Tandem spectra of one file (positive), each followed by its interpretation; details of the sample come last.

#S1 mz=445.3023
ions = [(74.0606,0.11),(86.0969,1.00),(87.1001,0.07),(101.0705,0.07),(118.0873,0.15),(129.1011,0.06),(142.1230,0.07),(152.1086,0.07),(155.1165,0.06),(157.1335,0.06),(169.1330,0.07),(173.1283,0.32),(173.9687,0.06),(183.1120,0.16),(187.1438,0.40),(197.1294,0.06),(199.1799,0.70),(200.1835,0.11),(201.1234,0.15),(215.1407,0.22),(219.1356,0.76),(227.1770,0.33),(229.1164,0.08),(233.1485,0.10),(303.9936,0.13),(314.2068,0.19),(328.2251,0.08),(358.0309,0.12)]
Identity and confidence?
C21H41N4O6+; most likely C21H40N4O6 as [M+H]+. No structure assigned. Observed at 3.3 min.
Assigned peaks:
  74.0606 C3H8NO+
  86.0969 C5H12N+
  101.0705 C4H9N2O+
  118.0873 C5H12NO2+
  142.1230 C8H16NO+
  157.1335 C8H17N2O+
  169.1330 C9H17N2O+
  173.1283 C8H17N2O2+
  187.1438 C9H19N2O2+
  197.1294 C10H17N2O2+
  199.1799 C11H23N2O+
  201.1234 C9H17N2O3+
  314.2068 C15H28N3O4+ (loss of C6H13NO2)

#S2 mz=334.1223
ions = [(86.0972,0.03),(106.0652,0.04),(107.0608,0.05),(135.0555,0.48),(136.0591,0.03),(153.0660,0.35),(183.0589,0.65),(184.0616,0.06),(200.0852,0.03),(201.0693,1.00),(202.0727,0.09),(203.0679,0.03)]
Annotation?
C16H20N3O3S+; most likely C16H19N3O3S as [M+H]+. No structure assigned. Class: Carboxylic acids and derivatives. Observed at 3.5 min.
Candidates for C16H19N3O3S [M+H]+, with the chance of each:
  CSCCCc1ncc(C(=O)NC(C(=O)O)c2ccccc2)[nH]1 (in silico) (15%)
  something else (85%)
Assigned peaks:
  107.0608 C6H7N2+
  135.0555 C7H7N2O+ (loss of C9H13NO2S)
  153.0660 C7H9N2O2+ (loss of C9H11NOS)
  183.0589 C8H11N2OS+ (loss of C8H9NO2)
  201.0693 C8H13N2O2S+ (loss of C8H7NO)

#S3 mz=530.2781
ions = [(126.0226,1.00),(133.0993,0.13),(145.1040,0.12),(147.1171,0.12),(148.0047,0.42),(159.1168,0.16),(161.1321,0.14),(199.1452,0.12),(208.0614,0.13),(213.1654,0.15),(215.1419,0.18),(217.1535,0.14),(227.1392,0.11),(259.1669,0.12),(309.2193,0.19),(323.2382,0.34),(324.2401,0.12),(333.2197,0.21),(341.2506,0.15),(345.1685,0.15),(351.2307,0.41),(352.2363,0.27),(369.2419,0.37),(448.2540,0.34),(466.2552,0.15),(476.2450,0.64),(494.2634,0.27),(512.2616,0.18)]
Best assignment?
Ion formula C26H44NO8S+; adduct and structure open. Class: Steroids and steroid derivatives. Observed at 4.1 min.
Assigned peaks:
  126.0226 C2H8NO3S+
  145.1040 C8H17S+
  147.1171 C11H15+
  159.1168 C12H15+
  161.1321 C12H17+
  208.0614 C10H10NO4+
  323.2382 C23H31O+
  341.2506 C20H37O2S+ (loss of C6H7NO6)
  369.2419 C24H33O3+ (loss of C2H11NO5S)
  448.2540 C25H38NO4S+ (loss of CH6O4)
  466.2552 C25H38O8+•

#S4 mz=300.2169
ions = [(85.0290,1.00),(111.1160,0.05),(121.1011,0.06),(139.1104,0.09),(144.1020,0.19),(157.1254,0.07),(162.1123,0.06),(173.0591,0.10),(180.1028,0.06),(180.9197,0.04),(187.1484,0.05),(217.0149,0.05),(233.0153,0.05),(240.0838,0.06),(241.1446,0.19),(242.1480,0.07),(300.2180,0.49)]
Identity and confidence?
Lipid: CAR 9:1 (C16H29NO4, [M+H]+). Observed at 4.1 min.
Assigned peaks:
  85.0290 C4H5O2+
  111.1160 C8H15+ (loss of C8H15NO4)
  121.1011 C9H13+ (loss of C7H17NO4)
  144.1020 C7H14NO2+ (loss of C9H16O2)
  162.1123 C7H16NO3+ (loss of C9H14O)
  187.1484 C14H19+ (loss of C2H11NO4)
  241.1446 C13H21O4+ (loss of C3H9N)
  300.2180 C16H30NO4+ precursor

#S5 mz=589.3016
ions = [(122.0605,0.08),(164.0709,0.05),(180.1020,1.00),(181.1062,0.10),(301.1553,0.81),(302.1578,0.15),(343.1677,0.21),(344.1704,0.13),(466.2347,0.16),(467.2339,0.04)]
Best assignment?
C33H41N4O6+; most likely C33H40N4O6 as [M+H]+. No structure assigned. Class: Tetrapyrroles and derivatives. Observed at 5.4 min.
Candidates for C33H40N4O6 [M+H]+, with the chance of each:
  C=CC1=C(C)C(Cc2[nH]c(Cc3[nH]c(CC4NC(=O)C(C)=C4C=C)c(C)c3CCC(=O)O)c(CCC(=O)O)c2C)NC1=O (40%)
  C=CC1=C(C)C(Cc2[nH]c(Cc3[nH]c(CC4NC(=O)C(C=C)=C4C)c(C)c3CCC(=O)O)c(CCC(=O)O)c2C)NC1=O (in silico) (3%)
  something else (57%)
Assigned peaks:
  122.0605 C7H8NO+
  164.0709 C9H10NO2+
  180.1020 C10H14NO2+
  301.1553 C17H21N2O3+
  343.1677 C22H21N3O+•
  344.1704 C14H24N4O6+•
  466.2347 C26H32N3O5+ (loss of C7H9NO)
  467.2339 C30H31N2O3+ (loss of C3H10N2O3)

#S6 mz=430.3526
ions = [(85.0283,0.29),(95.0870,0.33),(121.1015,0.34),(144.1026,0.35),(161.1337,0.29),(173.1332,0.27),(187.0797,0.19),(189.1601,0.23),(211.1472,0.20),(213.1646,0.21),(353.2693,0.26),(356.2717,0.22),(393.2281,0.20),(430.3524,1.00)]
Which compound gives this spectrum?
Level 3: CAR 17:0;O | C24H47NO5 | [M+H]+. Observed at 5.4 min.
Assigned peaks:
  85.0283 C4H5O2+
  121.1015 C9H13+
  144.1026 C7H14NO2+
  173.1332 C13H17+
  213.1646 C16H21+
  353.2693 C21H37O4+ (loss of C3H11NO)
  430.3524 C24H48NO5+ precursor

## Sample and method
Organism or sample type: Acinonyx jubatus
MS platform: maXis
Study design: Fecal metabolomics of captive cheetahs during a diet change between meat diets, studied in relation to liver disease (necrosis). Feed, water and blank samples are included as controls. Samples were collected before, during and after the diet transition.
This injection: health: healthy; material: feces; time: DAY 46; method: C18 positive ESI maXis
Title: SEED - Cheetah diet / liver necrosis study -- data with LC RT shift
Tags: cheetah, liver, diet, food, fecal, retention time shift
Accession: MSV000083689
